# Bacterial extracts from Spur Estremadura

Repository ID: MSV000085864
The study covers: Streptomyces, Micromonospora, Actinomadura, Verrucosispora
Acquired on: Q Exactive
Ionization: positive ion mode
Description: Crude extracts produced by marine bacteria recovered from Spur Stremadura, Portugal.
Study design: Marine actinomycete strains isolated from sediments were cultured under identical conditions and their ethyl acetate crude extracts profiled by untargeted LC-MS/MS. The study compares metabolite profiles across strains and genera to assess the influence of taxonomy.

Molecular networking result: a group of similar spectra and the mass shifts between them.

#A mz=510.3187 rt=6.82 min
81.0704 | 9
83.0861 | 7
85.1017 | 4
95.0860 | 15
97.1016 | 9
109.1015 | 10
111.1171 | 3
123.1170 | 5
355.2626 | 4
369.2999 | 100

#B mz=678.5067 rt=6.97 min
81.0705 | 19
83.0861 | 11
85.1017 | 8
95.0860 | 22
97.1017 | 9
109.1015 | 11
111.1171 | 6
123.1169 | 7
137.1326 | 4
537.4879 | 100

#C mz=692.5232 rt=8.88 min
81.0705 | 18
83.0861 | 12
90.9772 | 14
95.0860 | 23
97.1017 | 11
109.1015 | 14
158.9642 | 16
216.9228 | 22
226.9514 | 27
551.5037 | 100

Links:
B - A: 168.1880 (+C12H24)
C - B: 14.0165 (+CH2)

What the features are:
B: Fragments: 537.4879 C34H65O4+, 95.0860 C7H11+. Fragments are those of a phosphatidylethanolamine. Mass fits PE 31:0, C36H72NO8P, as [M+H]+.
A: The ion is C24H49NO8P+. Class: Glycerophospholipids.
C: Peaks explained: 551.5037 C35H67O4+, 95.0860 C7H11+. Lipid: PE 32:0 (C37H74NO8P, [M+H]+).
